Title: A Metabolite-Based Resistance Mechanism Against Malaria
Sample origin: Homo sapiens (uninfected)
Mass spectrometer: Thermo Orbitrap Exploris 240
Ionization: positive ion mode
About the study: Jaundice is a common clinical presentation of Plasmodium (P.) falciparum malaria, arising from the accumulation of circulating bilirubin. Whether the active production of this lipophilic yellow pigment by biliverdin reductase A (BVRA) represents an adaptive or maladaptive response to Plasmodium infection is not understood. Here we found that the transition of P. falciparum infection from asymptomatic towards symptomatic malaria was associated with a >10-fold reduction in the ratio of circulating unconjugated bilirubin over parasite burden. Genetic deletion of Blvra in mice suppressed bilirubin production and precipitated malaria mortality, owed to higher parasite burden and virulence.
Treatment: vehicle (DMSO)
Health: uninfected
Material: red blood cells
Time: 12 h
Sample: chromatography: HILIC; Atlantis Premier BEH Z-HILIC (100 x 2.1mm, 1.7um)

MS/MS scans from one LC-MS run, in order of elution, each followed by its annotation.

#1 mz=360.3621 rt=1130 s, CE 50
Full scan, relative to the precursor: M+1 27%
m=58.065 h=32 (C3H8N+); m=91.054 h=100 (C7H7+); m=242.803 h=35; m=268.297 h=47; m=360.360 h=41 (C25H46N+ precursor)
-> [M]+ of C25H46N: Cetalkonium, CCCCCCCCCCCCCCCC[N+](C)(C)Cc1ccccc1, or an isomer much like it. Likely class: Benzene and substituted derivatives. (p = 0.96).
Possible structures for C25H46N [M]+ (probability): Cetalkonium, CCCCCCCCCCCCCCCC[N+](C)(C)Cc1ccccc1: 48% | none of these: 52%

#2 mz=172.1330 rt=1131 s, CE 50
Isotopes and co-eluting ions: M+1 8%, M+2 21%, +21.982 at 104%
m=67.054 h=100 (C5H7+ (loss of C4H11NO2)); m=73.008 h=35; m=109.101 h=49 (C8H13+ (loss of CH5NO2)); m=117.116 h=33; m=149.927 h=39
-> Ion formula C9H18NO2+; adduct and structure open. (p = 0.99).
Possible structures for C9H17NO2 [M+H]+ (probability): 1-Amino-4-ethylcyclohexanecarboxylic acid, CCC1CCC(N)(C(=O)O)CC1: 21% | none of these: 79%

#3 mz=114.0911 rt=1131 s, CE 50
m=43.018 h=7 (C2H3O+ (loss of C4H9N)); m=44.049 h=100 (C2H6N+ (loss of C4H6O)); m=72.081 h=17 (C4H10N+ (loss of C2H2O)); m=86.071 h=10; m=101.877 h=6; m=114.092 h=27 (C6H12NO+ precursor)
-> Ion formula C6H12NO+; adduct and structure open. (p = 0.99)

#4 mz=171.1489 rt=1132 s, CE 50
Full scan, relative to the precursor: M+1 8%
m=46.065 h=100 (C2H8N+ (loss of C7H11NO)); m=55.054 h=30 (C4H7+ (loss of C5H12N2O)); m=72.044 h=97 (C3H6NO+ (loss of C6H13N)); m=83.086 h=33 (C6H11+ (loss of C3H8N2O)); m=89.071 h=62 (C3H9N2O+ (loss of C6H10)); m=104.012 h=20; m=171.150 h=32 (C9H19N2O+ precursor)
-> [M+H]+ of C9H18N2O: 3-Cyclohexyl-1,1-dimethylurea, CN(C)C(=O)NC1CCCCC1. Likely class: Organic carbonic acids and derivatives. (p = 0.92).
Possible structures for C9H18N2O [M+H]+ (probability): 3-Cyclohexyl-1,1-dimethylurea, CN(C)C(=O)NC1CCCCC1: 92% | none of these: 8%

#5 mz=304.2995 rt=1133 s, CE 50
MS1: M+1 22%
m=51.926 h=2; m=58.065 h=32 (C3H8N+); m=91.054 h=100 (C7H7+); m=204.994 h=2; m=212.237 h=23 (C14H30N+ (loss of C7H8)); m=304.299 h=55 (C21H38N+ precursor)
-> Ion formula C21H38N+; adduct and structure open. Likely class: Benzene and substituted derivatives. (p = 1.00)

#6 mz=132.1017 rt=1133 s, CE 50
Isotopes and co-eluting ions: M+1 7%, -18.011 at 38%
m=44.050 h=9 (C2H6N+ (loss of C4H8O2)); m=86.096 h=100 (C5H12N+ (loss of CH2O2)); m=89.873 h=7; m=119.141 h=6
-> Ion C6H14NO2+, likely [M+H]+ of C6H13NO2; structure open. Likely class: Carboxylic acids and derivatives. (p = 0.91).
Possible structures for C6H13NO2 [M+H]+ (probability): Leucine, CC(C)CC(N)C(=O)O: 34% | none of these: 66%

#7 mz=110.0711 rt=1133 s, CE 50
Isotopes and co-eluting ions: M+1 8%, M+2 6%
m=42.034 h=51 (C2H4N+ (loss of C3H4N2)); m=49.947 h=12; m=63.952 h=12; m=68.049 h=28 (C4H6N+ (loss of CH2N2)); m=69.045 h=24 (C3H5N2+ (loss of C2H3N)); m=110.071 h=100 (C5H8N3+ precursor)
-> Ion formula C5H8N3+; adduct and structure open. (p = 0.99)

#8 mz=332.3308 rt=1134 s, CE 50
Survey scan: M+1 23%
m=57.070 h=1; m=58.065 h=40 (C3H8N+); m=91.054 h=100 (C7H7+); m=240.239 h=2; m=240.268 h=27 (C16H34N+ (loss of C7H8)); m=332.331 h=97 (C23H42N+ precursor)
-> Ion formula C23H42N+; adduct and structure open. Likely class: Benzene and substituted derivatives. (p = 1.00)

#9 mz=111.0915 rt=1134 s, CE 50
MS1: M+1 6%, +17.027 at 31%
m=42.034 h=3 (C2H4N+ (loss of C4H7N)); m=64.044 h=2; m=70.065 h=20 (C4H8N+ (loss of C2H3N)); m=91.919 h=2; m=92.127 h=2; m=103.134 h=2; m=111.092 h=100 (C6H11N2+ precursor)
-> Ion formula C6H11N2+; adduct and structure open. (p = 0.97)

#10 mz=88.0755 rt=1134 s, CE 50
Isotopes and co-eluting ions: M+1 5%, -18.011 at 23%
m=43.018 h=22 (C2H3O+ (loss of C2H7N)); m=44.050 h=12 (C2H6N+ (loss of C2H4O)); m=70.065 h=44 (C4H8N+ (loss of H2O)); m=88.076 h=100 (C4H10NO+ precursor)
-> Ion C4H10NO+, likely [M+H]+ of C4H9NO; structure open. (p = 0.92).
Possible structures for C4H9NO [M+H]+ (probability): Dimethylacetamide, CC(=O)N(C)C: 6% | 3-aminobutan-2-one, CC(=O)C(C)N: 5% | none of these: 89%

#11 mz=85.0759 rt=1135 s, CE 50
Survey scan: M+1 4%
m=42.034 h=26 (C2H4N+ (loss of C2H5N)); m=44.049 h=100 (C2H6N+ (loss of C2H3N)); m=57.017 h=1; m=85.076 h=53 (C4H9N2+ precursor)
-> Ion formula C4H9N2+; adduct and structure open. (p = 0.95)

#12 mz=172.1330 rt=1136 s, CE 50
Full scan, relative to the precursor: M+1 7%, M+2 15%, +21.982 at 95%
m=65.890 h=49; m=67.054 h=65 (C5H7+ (loss of C4H11NO2)); m=82.955 h=47; m=94.086 h=48; m=109.101 h=100 (C8H13+ (loss of CH5NO2))
-> Ion formula C9H18NO2+; adduct and structure open. (p = 0.98)

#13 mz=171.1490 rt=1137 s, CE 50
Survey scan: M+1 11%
m=46.065 h=100 (C2H8N+ (loss of C7H11NO)); m=55.054 h=60 (C4H7+ (loss of C5H12N2O)); m=57.943 h=17; m=72.044 h=97 (C3H6NO+ (loss of C6H13N)); m=83.086 h=24 (C6H11+ (loss of C3H8N2O)); m=89.071 h=63 (C3H9N2O+ (loss of C6H10)); m=171.150 h=57 (C9H19N2O+ precursor)
-> [M+H]+ of C9H18N2O: 3-Cyclohexyl-1,1-dimethylurea, CN(C)C(=O)NC1CCCCC1. Likely class: Organic carbonic acids and derivatives. (p = 0.92).
Possible structures for C9H18N2O [M+H]+ (probability): 3-Cyclohexyl-1,1-dimethylurea, CN(C)C(=O)NC1CCCCC1: 92% | none of these: 8%

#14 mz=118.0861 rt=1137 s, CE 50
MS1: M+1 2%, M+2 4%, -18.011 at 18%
m=59.073 h=21; m=72.081 h=100 (C4H10N+ (loss of CH2O2)); m=86.097 h=13; m=109.098 h=12; m=118.086 h=76 (C5H12NO2+ precursor)
-> Ion formula C5H12NO2+; adduct and structure open. Likely class: Carboxylic acids and derivatives. (p = 1.00)

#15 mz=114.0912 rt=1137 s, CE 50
m=44.049 h=100 (C2H6N+ (loss of C4H6O)); m=72.081 h=16 (C4H10N+ (loss of C2H2O)); m=86.071 h=10; m=114.092 h=23 (C6H12NO+ precursor)
-> Ion formula C6H12NO+; adduct and structure open. (p = 0.99)

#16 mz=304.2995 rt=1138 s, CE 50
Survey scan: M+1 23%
m=58.065 h=38 (C3H8N+); m=91.054 h=100 (C7H7+); m=212.238 h=22 (C14H30N+ (loss of C7H8)); m=283.966 h=2; m=304.300 h=58 (C21H38N+ precursor)
-> [M]+ of C21H38N: Benzododecinium, CCCCCCCCCCCC[N+](C)(C)Cc1ccccc1, or an isomer much like it. Likely class: Benzene and substituted derivatives. (p = 0.97).
Possible structures for C21H38N [M]+ (probability): Benzododecinium, CCCCCCCCCCCC[N+](C)(C)Cc1ccccc1: 97% | none of these: 3%

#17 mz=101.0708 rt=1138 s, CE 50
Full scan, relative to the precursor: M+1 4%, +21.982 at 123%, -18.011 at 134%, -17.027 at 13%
m=50.031 h=7; m=59.060 h=100 (C2H7N2+ (loss of C2H2O)); m=93.030 h=6; m=101.071 h=8 (C4H9N2O+ precursor)
-> Ion formula C4H9N2O+; adduct and structure open. (p = 0.99)

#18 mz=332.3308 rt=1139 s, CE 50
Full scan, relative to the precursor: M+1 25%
m=57.070 h=1; m=58.065 h=38 (C3H8N+); m=88.951 h=1; m=91.054 h=100 (C7H7+); m=177.067 h=1; m=240.268 h=24 (C16H34N+ (loss of C7H8)); m=332.331 h=90 (C23H42N+ precursor)
-> Ion formula C23H42N+; adduct and structure open. Likely class: Benzene and substituted derivatives. (p = 1.00)

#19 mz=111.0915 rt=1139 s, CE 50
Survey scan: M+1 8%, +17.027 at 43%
m=56.950 h=2; m=70.065 h=19 (C4H8N+ (loss of C2H3N)); m=93.023 h=2; m=100.011 h=2; m=111.092 h=100 (C6H11N2+ precursor)
-> Ion formula C6H11N2+; adduct and structure open. (p = 0.99)

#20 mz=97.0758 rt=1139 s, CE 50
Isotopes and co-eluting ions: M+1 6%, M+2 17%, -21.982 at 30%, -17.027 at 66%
m=42.034 h=14 (C2H4N+ (loss of C3H5N)); m=50.924 h=13; m=57.045 h=100 (C2H5N2+ (loss of C3H4)); m=81.045 h=82 (C4H5N2+ (loss of CH4))
-> Ion formula C5H9N2+; adduct and structure open. (p = 0.99).
Possible structures for C5H8N2 [M+H]+ (probability): 3,5-Dimethylpyrazole, Cc1cc(C)[nH]n1: 7% | 1,2-Dimethylimidazole, Cc1nccn1C: 5% | none of these: 88%

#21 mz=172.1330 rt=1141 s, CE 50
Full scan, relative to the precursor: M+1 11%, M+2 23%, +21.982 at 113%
m=67.054 h=100 (C5H7+ (loss of C4H11NO2)); m=109.101 h=92 (C8H13+ (loss of CH5NO2)); m=127.057 h=53; m=137.981 h=55
-> Ion formula C9H18NO2+; adduct and structure open. (p = 0.99)

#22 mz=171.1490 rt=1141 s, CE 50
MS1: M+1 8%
m=46.065 h=72 (C2H8N+ (loss of C7H11NO)); m=55.054 h=32 (C4H7+ (loss of C5H12N2O)); m=72.044 h=100 (C3H6NO+ (loss of C6H13N)); m=89.071 h=73 (C3H9N2O+ (loss of C6H10)); m=131.870 h=23; m=171.150 h=58 (C9H19N2O+ precursor)
-> [M+H]+ of C9H18N2O: 3-Cyclohexyl-1,1-dimethylurea, CN(C)C(=O)NC1CCCCC1. Likely class: Organic carbonic acids and derivatives. (p = 0.91).
Possible structures for C9H18N2O [M+H]+ (probability): 3-Cyclohexyl-1,1-dimethylurea, CN(C)C(=O)NC1CCCCC1: 91% | none of these: 9%

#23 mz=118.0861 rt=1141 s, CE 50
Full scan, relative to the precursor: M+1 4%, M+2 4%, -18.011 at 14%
m=55.054 h=18 (C4H7+ (loss of CH5NO2)); m=72.081 h=99 (C4H10N+ (loss of CH2O2)); m=109.939 h=12; m=118.086 h=100 (C5H12NO2+ precursor)
-> Ion formula C5H12NO2+; adduct and structure open. Likely class: Carboxylic acids and derivatives. (p = 1.00)

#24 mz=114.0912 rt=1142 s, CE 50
m=44.049 h=100 (C2H6N+ (loss of C4H6O)); m=55.054 h=7 (C4H7+ (loss of C2H5NO)); m=66.903 h=7; m=70.066 h=6 (C4H8N+ (loss of C2H4O)); m=72.081 h=14 (C4H10N+ (loss of C2H2O)); m=86.071 h=8; m=114.091 h=23 (C6H12NO+ precursor)
-> Ion formula C6H12NO+; adduct and structure open. (p = 0.97)

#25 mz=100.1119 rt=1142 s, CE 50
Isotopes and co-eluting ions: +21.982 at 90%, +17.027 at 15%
m=55.054 h=21 (C4H7+ (loss of C2H7N)); m=83.085 h=21 (C6H11+ (loss of NH3)); m=84.936 h=17; m=100.112 h=100 (C6H14N+ precursor)
-> Ion formula C6H14N+; adduct and structure open. (p = 1.00)
